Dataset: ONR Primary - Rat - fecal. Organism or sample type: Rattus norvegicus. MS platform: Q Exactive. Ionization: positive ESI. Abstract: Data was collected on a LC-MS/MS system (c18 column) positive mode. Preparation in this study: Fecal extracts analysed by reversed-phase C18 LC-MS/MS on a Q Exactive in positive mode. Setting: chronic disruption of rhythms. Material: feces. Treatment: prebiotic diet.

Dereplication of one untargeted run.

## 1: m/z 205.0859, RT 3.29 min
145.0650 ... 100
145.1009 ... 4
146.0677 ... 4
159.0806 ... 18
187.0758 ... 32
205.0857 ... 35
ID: The ion is C12H13O3+. (p = 1.00).
Fragment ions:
  205.0857 C12H13O3+ precursor
  187.0758 C12H11O2+ (loss of H2O)
  159.0806 C11H11O+ (loss of CH2O2)
  145.0650 C10H9O+ (loss of C2H4O2)

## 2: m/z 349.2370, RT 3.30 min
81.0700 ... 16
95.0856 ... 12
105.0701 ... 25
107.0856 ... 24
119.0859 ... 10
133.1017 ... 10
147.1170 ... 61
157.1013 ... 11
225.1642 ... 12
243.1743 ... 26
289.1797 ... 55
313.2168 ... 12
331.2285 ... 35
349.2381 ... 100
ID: The ion is C21H33O4+. (p = 1.00).
Fragment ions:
  349.2381 C21H33O4+ precursor
  331.2285 C21H31O3+ (loss of H2O)
  313.2168 C21H29O2+ (loss of 2 H2O)
  289.1797 C18H25O3+ (loss of C3H8O)
  243.1743 C17H23O+
  157.1013 C12H13+
  147.1170 C11H15+
  133.1017 C10H13+
  119.0859 C9H11+
  107.0856 C8H11+
  105.0701 C8H9+
  95.0856 C7H11+
  81.0700 C6H9+

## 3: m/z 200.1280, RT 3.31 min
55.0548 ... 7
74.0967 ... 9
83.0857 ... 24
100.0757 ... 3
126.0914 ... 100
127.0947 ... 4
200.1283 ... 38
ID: Ion C10H18NO3+, likely [M+H]+ of C10H17NO3; structure open. (p = 0.96).
Fragment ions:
  200.1283 C10H18NO3+ precursor
  126.0914 C7H12NO+ (loss of C3H6O2)
  83.0857 C6H11+
  74.0967 C4H12N+
  55.0548 C4H7+

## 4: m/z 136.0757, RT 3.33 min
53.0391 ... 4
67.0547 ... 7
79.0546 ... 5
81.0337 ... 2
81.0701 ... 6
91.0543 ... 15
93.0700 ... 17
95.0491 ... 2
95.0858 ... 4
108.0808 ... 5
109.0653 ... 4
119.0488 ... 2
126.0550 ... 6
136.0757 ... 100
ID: The ion is C8H10NO+. (p = 1.00).
Fragment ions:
  136.0757 C8H10NO+ precursor
  119.0488 C8H7O+ (loss of NH3)
  109.0653 C7H9O+ (loss of HCN)
  108.0808 C7H10N+ (loss of CO)
  95.0491 C6H7O+ (loss of C2H3N)
  93.0700 C7H9+ (loss of HNCO)
  91.0543 C7H7+ (loss of CH3NO)
  81.0701 C6H9+ (loss of C2HNO)
  81.0337 C5H5O+ (loss of C3H5N)
  79.0546 C6H7+ (loss of C2H3NO)
  67.0547 C5H7+ (loss of C3H3NO)
  53.0391 C4H5+ (loss of C4H5NO)

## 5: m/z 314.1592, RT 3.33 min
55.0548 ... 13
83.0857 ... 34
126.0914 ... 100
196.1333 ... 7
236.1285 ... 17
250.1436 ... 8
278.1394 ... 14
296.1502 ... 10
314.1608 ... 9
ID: The ion is C15H24NO6+. Class: Carboxylic acids and derivatives. (p = 0.97).
Fragment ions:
  314.1608 C15H24NO6+ precursor
  296.1502 C15H22NO5+ (loss of H2O)
  278.1394 C15H20NO4+ (loss of 2 H2O)
  250.1436 C14H20NO3+ (loss of CH2O2 + H2O)
  236.1285 C13H18NO3+ (loss of C2H6O3)
  196.1333 C11H18NO2+
  126.0914 C7H12NO+
  83.0857 C6H11+
  55.0548 C4H7+

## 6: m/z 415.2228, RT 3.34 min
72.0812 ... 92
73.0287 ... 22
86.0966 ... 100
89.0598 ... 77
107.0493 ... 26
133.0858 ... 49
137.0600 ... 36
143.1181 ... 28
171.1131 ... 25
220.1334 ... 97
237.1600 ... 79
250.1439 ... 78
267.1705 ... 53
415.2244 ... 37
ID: Ion C23H31N2O5+, likely [M+H]+ of C23H30N2O5; structure open. Class: Phenols. (p = 0.94).
Fragment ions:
  415.2244 C23H31N2O5+ precursor
  267.1705 C14H23N2O3+
  250.1439 C14H20NO3+
  237.1600 C13H21N2O2+
  220.1334 C13H18NO2+
  171.1131 C8H15N2O2+
  143.1181 C7H15N2O+
  137.0600 C8H9O2+
  107.0493 C7H7O+
  86.0966 C5H12N+
  73.0287 C3H5O2+
  72.0812 C4H10N+
Ranked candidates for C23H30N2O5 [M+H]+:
  COc1cc(CCC(=O)NCCCCNC(=O)CCc2ccc(O)cc2)ccc1O (in silico) (21%)
  not listed (79%)

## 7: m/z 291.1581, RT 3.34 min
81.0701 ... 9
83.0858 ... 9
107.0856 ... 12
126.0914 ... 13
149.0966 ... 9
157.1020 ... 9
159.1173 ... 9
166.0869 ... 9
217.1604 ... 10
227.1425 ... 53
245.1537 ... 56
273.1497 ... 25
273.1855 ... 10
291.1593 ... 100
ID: Best ion formula, uncertain: C17H23O4+. (p = 0.80).
Fragment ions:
  291.1593 C17H23O4+ precursor
  273.1497 C17H21O3+ (loss of H2O)
  245.1537 C16H21O2+ (loss of CH2O2)
  227.1425 C16H19O+ (loss of CH2O2 + H2O)
  159.1173 C12H15+
  157.1020 C12H13+
  149.0966 C10H13O+
  107.0856 C8H11+
  83.0858 C6H11+
  81.0701 C6H9+

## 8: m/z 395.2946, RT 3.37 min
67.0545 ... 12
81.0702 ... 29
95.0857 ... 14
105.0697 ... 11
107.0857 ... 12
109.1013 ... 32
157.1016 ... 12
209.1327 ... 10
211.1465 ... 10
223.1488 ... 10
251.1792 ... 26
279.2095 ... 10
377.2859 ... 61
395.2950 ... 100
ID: The ion is best explained as C27H39O2+.
Fragment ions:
  395.2950 C27H39O2+ precursor
  377.2859 C27H37O+ (loss of H2O)
  251.1792 C19H23+
  223.1488 C17H19+
  209.1327 C16H17+
  157.1016 C12H13+
  109.1013 C8H13+
  107.0857 C8H11+
  105.0697 C8H9+
  95.0857 C7H11+
  81.0702 C6H9+
  67.0545 C5H7+

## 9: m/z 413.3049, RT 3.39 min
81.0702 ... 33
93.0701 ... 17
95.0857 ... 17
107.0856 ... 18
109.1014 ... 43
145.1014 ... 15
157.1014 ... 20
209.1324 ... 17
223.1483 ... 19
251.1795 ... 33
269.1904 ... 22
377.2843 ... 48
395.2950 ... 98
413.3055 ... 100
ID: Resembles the [M+H-2H2O]+ spectrum of 5beta-Bufol (CC(CCCC(C)(O)CO)C1CCC2C3C(O)CC4CC(O)CCC4(C)C3CC(O)C12C, m/z 417.3363); the precursor differs by -H4. Ion formula C27H41O3+. The link is tentative.
Fragment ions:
  413.3055 C27H41O3+ precursor
  395.2950 C27H39O2+ (loss of H2O)
  377.2843 C27H37O+ (loss of 2 H2O)
  269.1904 C19H25O+
  251.1795 C19H23+
  223.1483 C17H19+
  209.1324 C16H17+
  157.1014 C12H13+
  145.1014 C11H13+
  109.1014 C8H13+
  107.0856 C8H11+
  95.0857 C7H11+

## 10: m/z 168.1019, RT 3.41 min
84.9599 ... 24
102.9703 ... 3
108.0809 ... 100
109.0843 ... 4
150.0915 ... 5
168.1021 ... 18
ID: Ion C9H14NO2+, likely [M+H]+ of C9H13NO2; structure open. (p = 0.99).
Fragment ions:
  168.1021 C9H14NO2+ precursor
  150.0915 C9H12NO+ (loss of H2O)
  108.0809 C7H10N+ (loss of C2H4O2)

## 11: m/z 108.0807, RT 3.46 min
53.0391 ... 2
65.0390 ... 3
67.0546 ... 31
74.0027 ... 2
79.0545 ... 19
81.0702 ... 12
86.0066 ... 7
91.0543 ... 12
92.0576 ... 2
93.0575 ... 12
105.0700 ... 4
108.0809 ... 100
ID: The ion is C7H10N+. (p = 1.00).
Fragment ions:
  108.0809 C7H10N+ precursor
  93.0575 C6H7N+•
  91.0543 C7H7+ (loss of NH3)
  81.0702 C6H9+ (loss of HCN)
  79.0545 C6H7+ (loss of CH3N)
  67.0546 C5H7+ (loss of C2H3N)
  65.0390 C5H5+ (loss of C2H5N)
  53.0391 C4H5+ (loss of C3H5N)

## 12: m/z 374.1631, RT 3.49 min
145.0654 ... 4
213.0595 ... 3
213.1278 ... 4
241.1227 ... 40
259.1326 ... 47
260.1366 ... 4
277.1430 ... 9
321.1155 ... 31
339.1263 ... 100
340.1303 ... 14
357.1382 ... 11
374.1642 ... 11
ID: Ion C17H28NO6S+, likely [M+NH4]+ of C17H24O6S; structure open. (p = 0.98).
Fragment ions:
  374.1642 C17H28NO6S+ precursor
  357.1382 C17H25O6S+ (loss of NH3)
  339.1263 C17H23O5S+ (loss of H2O + NH3)
  321.1155 C17H21O4S+ (loss of 2 H2O + NH3)
  277.1430 C16H21O4+ (loss of CH7NO2S)
  259.1326 C16H19O3+
  241.1227 C16H17O2+

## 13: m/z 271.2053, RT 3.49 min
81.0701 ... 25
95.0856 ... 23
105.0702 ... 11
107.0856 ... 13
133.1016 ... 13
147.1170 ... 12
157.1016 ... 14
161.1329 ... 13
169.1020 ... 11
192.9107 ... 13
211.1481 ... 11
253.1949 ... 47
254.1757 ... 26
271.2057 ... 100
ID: The ion is C19H27O+. (p = 1.00).
Fragment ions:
  271.2057 C19H27O+ precursor
  253.1949 C19H25+ (loss of H2O)
  211.1481 C16H19+ (loss of C3H8O)
  169.1020 C13H13+
  161.1329 C12H17+
  157.1016 C12H13+
  147.1170 C11H15+
  133.1016 C10H13+
  107.0856 C8H11+
  105.0702 C8H9+
  95.0856 C7H11+
  81.0701 C6H9+
Ranked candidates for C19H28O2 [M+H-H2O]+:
  Dehydroepiandrosterone, CC12CCC3C(CC=C4CC(O)CCC43C)C1CCC2=O (30%)
  CC12CCC3C(CCC4=CCCCC43C)C1CC(O)C2=O (18%)
  not listed (52%)

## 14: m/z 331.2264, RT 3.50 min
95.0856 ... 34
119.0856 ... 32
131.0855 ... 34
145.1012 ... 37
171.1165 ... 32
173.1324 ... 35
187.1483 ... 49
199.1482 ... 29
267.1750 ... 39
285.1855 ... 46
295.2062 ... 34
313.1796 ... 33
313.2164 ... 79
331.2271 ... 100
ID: The ion is C21H31O3+. (p = 1.00).
Fragment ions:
  331.2271 C21H31O3+ precursor
  313.2164 C21H29O2+ (loss of H2O)
  295.2062 C21H27O+ (loss of 2 H2O)
  285.1855 C19H25O2+ (loss of C2H6O)
  267.1750 C19H23O+ (loss of C2H8O2)
  199.1482 C15H19+
  187.1483 C14H19+
  173.1324 C13H17+
  171.1165 C13H15+
  145.1012 C11H13+
  131.0855 C10H11+
  119.0856 C9H11+
  95.0856 C7H11+

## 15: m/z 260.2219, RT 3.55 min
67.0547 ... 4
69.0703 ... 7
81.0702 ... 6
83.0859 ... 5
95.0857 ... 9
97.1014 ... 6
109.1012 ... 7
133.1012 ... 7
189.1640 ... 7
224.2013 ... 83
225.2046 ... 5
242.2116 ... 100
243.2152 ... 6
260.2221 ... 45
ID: Ion C14H30NO3+, likely [M+H]+ of C14H29NO3; structure open. Class: Fatty Acyls. (p = 0.99).
Fragment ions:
  260.2221 C14H30NO3+ precursor
  242.2116 C14H28NO2+ (loss of H2O)
  224.2013 C14H26NO+ (loss of 2 H2O)
  189.1640 C14H21+ (loss of H9NO3)
  133.1012 C10H13+
  109.1012 C8H13+
  97.1014 C7H13+
  95.0857 C7H11+
  83.0859 C6H11+
  81.0702 C6H9+
  69.0703 C5H9+
  67.0547 C5H7+

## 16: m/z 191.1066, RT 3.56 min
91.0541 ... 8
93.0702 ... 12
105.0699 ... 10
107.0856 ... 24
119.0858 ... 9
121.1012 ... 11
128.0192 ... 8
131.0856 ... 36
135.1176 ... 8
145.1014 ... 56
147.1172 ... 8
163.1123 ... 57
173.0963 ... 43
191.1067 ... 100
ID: The ion is C12H15O2+. (p = 1.00).
Fragment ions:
  191.1067 C12H15O2+ precursor
  173.0963 C12H13O+ (loss of H2O)
  163.1123 C11H15O+ (loss of CO)
  147.1172 C11H15+ (loss of CO2)
  145.1014 C11H13+ (loss of CH2O2)
  135.1176 C10H15+ (loss of C2O2)
  131.0856 C10H11+ (loss of C2H4O2)
  121.1012 C9H13+ (loss of C3H2O2)
  119.0858 C9H11+ (loss of C3H4O2)
  107.0856 C8H11+ (loss of C4H4O2)
  105.0699 C8H9+ (loss of C4H6O2)
  93.0702 C7H9+ (loss of C5H6O2)
  91.0541 C7H7+

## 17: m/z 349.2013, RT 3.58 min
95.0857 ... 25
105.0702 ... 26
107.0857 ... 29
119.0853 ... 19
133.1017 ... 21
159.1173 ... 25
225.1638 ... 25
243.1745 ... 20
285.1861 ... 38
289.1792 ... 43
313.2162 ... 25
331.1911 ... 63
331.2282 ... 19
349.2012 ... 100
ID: The ion is C20H29O5+. (p = 1.00).
Fragment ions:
  349.2012 C20H29O5+ precursor
  331.1911 C20H27O4+ (loss of H2O)
  289.1792 C18H25O3+ (loss of C2H4O2)
  285.1861 C19H25O2+ (loss of CH2O2 + H2O)
  243.1745 C17H23O+
  225.1638 C17H21+
  159.1173 C12H15+
  133.1017 C10H13+
  119.0853 C9H11+
  107.0857 C8H11+
  105.0702 C8H9+
  95.0857 C7H11+

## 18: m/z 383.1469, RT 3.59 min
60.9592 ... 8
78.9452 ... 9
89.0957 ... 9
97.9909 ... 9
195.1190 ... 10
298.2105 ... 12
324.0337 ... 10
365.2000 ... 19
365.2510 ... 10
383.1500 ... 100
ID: No confident match or formula.

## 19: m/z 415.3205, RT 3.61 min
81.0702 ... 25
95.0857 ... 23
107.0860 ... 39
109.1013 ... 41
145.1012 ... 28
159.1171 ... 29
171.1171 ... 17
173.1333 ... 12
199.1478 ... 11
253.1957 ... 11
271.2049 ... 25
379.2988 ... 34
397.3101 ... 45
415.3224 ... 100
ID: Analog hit: 2alpha,3beta,12alpha,21,24(R),25-Hexahydroxylanost-8-ene | CC(C)(O)C(O)CCC(CO)C1CCC2(C)C3=C(CC(O)C12C)C1(C)CC(O)C(O)C(C)(C)C1CC3 | [M+H-2H2O]+ | delta -58.0419 | -C3H6O. Ion formula C27H43O3+. The scaffold is a hypothesis.
Fragment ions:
  415.3224 C27H43O3+ precursor
  397.3101 C27H41O2+ (loss of H2O)
  379.2988 C27H39O+ (loss of 2 H2O)
  271.2049 C19H27O+
  199.1478 C15H19+
  173.1333 C13H17+
  171.1171 C13H15+
  159.1171 C12H15+
  145.1012 C11H13+
  109.1013 C8H13+
  107.0860 C8H11+
  95.0857 C7H11+
  81.0702 C6H9+

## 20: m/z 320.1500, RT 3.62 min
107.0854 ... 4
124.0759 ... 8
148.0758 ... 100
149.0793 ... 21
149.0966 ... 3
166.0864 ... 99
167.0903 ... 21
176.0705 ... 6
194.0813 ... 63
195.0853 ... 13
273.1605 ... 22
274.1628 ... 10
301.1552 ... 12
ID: No annotation.

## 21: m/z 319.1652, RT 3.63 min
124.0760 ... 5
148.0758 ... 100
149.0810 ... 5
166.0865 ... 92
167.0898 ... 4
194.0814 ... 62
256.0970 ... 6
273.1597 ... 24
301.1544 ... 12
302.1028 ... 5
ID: Ion C17H23N2O4+, likely [M+H]+ of C17H22N2O4; structure open. (p = 0.95).
Fragment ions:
  301.1544 C17H21N2O3+ (loss of H2O)
  273.1597 C16H21N2O2+ (loss of CH2O2)
  256.0970 C15H14NO3+ (loss of C2H9NO)
  194.0814 C10H12NO3+
  166.0865 C9H12NO2+
  148.0758 C9H10NO+
  124.0760 C7H10NO+

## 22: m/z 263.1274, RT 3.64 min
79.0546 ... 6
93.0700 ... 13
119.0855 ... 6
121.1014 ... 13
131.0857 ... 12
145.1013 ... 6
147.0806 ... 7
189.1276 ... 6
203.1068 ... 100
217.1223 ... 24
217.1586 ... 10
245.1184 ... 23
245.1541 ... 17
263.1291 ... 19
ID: The ion is C15H19O4+. (p = 1.00).
Fragment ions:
  263.1291 C15H19O4+ precursor
  245.1184 C15H17O3+ (loss of H2O)
  217.1223 C14H17O2+ (loss of CH2O2)
  203.1068 C13H15O2+ (loss of C2H4O2)
  189.1276 C13H17O+ (loss of C2H2O3)
  147.0806 C10H11O+
  145.1013 C11H13+
  131.0857 C10H11+
  121.1014 C9H13+
  119.0855 C9H11+
  93.0700 C7H9+
  79.0546 C6H7+

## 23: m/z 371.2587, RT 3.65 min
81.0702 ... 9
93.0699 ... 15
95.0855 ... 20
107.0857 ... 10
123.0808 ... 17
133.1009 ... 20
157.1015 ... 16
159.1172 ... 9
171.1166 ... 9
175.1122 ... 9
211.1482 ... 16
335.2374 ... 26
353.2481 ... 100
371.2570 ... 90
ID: Ion C24H35O3+, likely [M+H-2H2O]+ of C24H38O5; structure open. Class: Steroids and steroid derivatives. (p = 0.76).
Fragment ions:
  371.2570 C24H35O3+ precursor
  353.2481 C24H33O2+ (loss of H2O)
  335.2374 C24H31O+ (loss of 2 H2O)
  211.1482 C16H19+
  175.1122 C12H15O+
  171.1166 C13H15+
  159.1172 C12H15+
  157.1015 C12H13+
  133.1009 C10H13+
  123.0808 C8H11O+
  107.0857 C8H11+
  95.0855 C7H11+
  93.0699 C7H9+
  81.0702 C6H9+
Ranked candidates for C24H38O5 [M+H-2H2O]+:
  CC(CCC(=O)O)C1CCC2C3C(=CC(O)C12C)C1(C)CCC(O)CC1CC3O (12%)
  CC(CCC(=O)O)C1CCC2C3C(=O)C(O)C4CC(O)CCC4(C)C3CCC12C (10%)
  CC(CCC(=O)O)C1CCC2C3C(O)C=C4CC(O)CCC4(C)C3C(O)CC12C (3%)
  not listed (75%)

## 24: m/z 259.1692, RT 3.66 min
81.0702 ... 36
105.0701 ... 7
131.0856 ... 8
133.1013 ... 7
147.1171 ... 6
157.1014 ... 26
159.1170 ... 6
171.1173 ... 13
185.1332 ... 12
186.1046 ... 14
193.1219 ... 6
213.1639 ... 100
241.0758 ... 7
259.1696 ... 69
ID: The ion is C17H23O2+. (p = 1.00).
Fragment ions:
  259.1696 C17H23O2+ precursor
  213.1639 C16H21+ (loss of CH2O2)
  193.1219 C12H17O2+ (loss of C5H6)
  186.1046 C13H14O+•
  185.1332 C14H17+ (loss of C3H6O2)
  171.1173 C13H15+ (loss of C4H8O2)
  159.1170 C12H15+
  157.1014 C12H13+
  147.1171 C11H15+
  133.1013 C10H13+
  131.0856 C10H11+
  105.0701 C8H9+
  81.0702 C6H9+

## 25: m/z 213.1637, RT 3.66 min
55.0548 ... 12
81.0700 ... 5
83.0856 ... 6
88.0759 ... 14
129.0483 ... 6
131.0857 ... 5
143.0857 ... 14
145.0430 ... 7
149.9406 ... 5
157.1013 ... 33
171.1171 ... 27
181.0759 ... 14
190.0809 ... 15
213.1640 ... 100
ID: The ion is C16H21+. (p = 1.00).
Fragment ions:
  213.1640 C16H21+ precursor
  171.1171 C13H15+ (loss of C3H6)
  157.1013 C12H13+ (loss of C4H8)
  143.0857 C11H11+ (loss of C5H10)
  131.0857 C10H11+ (loss of C6H10)
  83.0856 C6H11+
  81.0700 C6H9+
  55.0548 C4H7+
Ranked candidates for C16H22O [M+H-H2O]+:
  1,1,4a-trimethyl-3,4,9,9a-tetrahydro-2H-fluoren-9-ol, CC1(C)CCCC2(C)c3ccccc3C(O)C12 (20%)
  1,4a-dimethyl-2,3,4,9,10,10a-hexahydrophenanthren-1-ol, CC1(O)CCCC2(C)c3ccccc3CCC12 (10%)
  not listed (70%)

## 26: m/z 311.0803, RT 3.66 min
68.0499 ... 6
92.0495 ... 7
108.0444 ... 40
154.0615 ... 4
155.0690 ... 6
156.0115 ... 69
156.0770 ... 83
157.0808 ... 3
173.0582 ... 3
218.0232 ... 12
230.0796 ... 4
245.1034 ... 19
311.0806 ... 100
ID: [M+H]+ of Sulfadimethoxine (C12H14N4O4S); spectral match. COc1cc(NS(=O)(=O)c2ccc(N)cc2)nc(OC)n1 The spectrum does not separate it from Sulfadoxine (COc1ncnc(NS(=O)(=O)c2ccc(N)cc2)c1OC). (Benzenoids > Benzene and substituted derivatives).
Fragment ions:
  311.0806 C12H15N4O4S+ precursor
  245.1034 C12H13N4O2+ (loss of H2O2S)
  218.0232 C6H8N3O4S+ (loss of C6H7N)
  156.0770 C6H10N3O2+
  156.0115 C6H6NO2S+
  154.0615 C6H8N3O2+
  108.0444 C6H6NO+
  92.0495 C6H6N+

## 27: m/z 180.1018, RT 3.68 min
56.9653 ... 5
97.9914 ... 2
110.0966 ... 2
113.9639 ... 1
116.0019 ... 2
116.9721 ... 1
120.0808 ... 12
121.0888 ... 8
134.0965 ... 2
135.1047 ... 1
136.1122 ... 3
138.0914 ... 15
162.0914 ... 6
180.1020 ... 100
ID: The ion is C10H14NO2+. (p = 0.99).
Fragment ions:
  180.1020 C10H14NO2+ precursor
  162.0914 C10H12NO+ (loss of H2O)
  138.0914 C8H12NO+ (loss of C2H2O)
  136.1122 C9H14N+ (loss of CO2)
  134.0965 C9H12N+ (loss of CH2O2)
  121.0888 C8H11N+•
  120.0808 C8H10N+ (loss of C2H4O2)
  110.0966 C7H12N+ (loss of C3H2O2)

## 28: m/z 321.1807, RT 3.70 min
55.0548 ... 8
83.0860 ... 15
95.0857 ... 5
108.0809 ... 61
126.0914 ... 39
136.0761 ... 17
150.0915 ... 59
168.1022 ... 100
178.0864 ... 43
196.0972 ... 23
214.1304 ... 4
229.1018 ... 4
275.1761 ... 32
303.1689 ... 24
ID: Ion C17H25N2O4+, likely [M+H]+ of C17H24N2O4; structure open. (p = 0.91).
Fragment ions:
  275.1761 C16H23N2O2+ (loss of CH2O2)
  196.0972 C10H14NO3+
  178.0864 C10H12NO2+
  168.1022 C9H14NO2+
  150.0915 C9H12NO+
  136.0761 C8H10NO+
  126.0914 C7H12NO+
  108.0809 C7H10N+
  95.0857 C7H11+
  83.0860 C6H11+
  55.0548 C4H7+

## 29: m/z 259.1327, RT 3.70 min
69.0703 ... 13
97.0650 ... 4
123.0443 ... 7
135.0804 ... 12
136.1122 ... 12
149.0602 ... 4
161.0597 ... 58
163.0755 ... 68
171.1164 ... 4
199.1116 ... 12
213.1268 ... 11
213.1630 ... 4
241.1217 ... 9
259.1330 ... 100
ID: The ion is C16H19O3+. (p = 1.00).
Fragment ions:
  259.1330 C16H19O3+ precursor
  241.1217 C16H17O2+ (loss of H2O)
  213.1268 C15H17O+ (loss of CH2O2)
  199.1116 C14H15O+ (loss of C2H4O2)
  171.1164 C13H15+ (loss of C3H4O3)
  163.0755 C10H11O2+ (loss of C6H8O)
  161.0597 C10H9O2+ (loss of C6H10O)
  149.0602 C9H9O2+
  135.0804 C9H11O+
  123.0443 C7H7O2+
  97.0650 C6H9O+
  69.0703 C5H9+

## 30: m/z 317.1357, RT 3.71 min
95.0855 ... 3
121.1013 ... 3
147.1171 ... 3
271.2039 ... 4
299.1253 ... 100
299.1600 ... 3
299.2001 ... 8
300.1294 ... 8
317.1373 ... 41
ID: Ion C16H22NaO5+, likely [M+Na]+ of C16H22O5; structure open. (p = 0.95).
Fragment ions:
  317.1373 C16H22NaO5+ precursor
  299.1253 C16H20NaO4+ (loss of H2O)

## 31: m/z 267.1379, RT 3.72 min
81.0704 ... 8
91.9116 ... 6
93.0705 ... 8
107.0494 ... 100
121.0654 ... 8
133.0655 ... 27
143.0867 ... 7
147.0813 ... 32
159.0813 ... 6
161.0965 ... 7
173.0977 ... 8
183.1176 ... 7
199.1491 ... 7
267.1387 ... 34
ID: The ion is C18H19O2+. (p = 1.00).
Fragment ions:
  267.1387 C18H19O2+ precursor
  183.1176 C14H15+ (loss of C4H4O2)
  161.0965 C11H13O+
  159.0813 C11H11O+
  147.0813 C10H11O+
  133.0655 C9H9O+
  121.0654 C8H9O+
  107.0494 C7H7O+
  93.0705 C7H9+
  81.0704 C6H9+

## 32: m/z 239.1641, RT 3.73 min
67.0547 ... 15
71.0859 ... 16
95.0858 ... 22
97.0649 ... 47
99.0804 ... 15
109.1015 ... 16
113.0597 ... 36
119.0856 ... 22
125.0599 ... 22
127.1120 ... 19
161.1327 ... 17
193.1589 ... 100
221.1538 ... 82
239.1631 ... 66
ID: The ion is C14H23O3+. (p = 1.00).
Fragment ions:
  239.1631 C14H23O3+ precursor
  221.1538 C14H21O2+ (loss of H2O)
  193.1589 C13H21O+ (loss of CH2O2)
  161.1327 C12H17+ (loss of C2H6O3)
  127.1120 C8H15O+
  125.0599 C7H9O2+
  119.0856 C9H11+
  113.0597 C6H9O2+
  109.1015 C8H13+
  99.0804 C6H11O+
  97.0649 C6H9O+
  95.0858 C7H11+
  71.0859 C5H11+
  67.0547 C5H7+

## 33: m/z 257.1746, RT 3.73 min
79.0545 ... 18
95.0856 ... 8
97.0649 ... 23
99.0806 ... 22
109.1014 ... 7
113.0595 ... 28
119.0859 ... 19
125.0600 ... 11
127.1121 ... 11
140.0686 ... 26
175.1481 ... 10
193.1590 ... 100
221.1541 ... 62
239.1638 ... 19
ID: The ion is C14H25O4+. (p = 1.00).
Fragment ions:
  239.1638 C14H23O3+ (loss of H2O)
  221.1541 C14H21O2+ (loss of 2 H2O)
  193.1590 C13H21O+ (loss of CH2O2 + H2O)
  175.1481 C13H19+ (loss of CH6O4)
  127.1121 C8H15O+
  125.0600 C7H9O2+
  119.0859 C9H11+
  113.0595 C6H9O2+
  109.1014 C8H13+
  99.0806 C6H11O+
  97.0649 C6H9O+
  95.0856 C7H11+
  79.0545 C6H7+
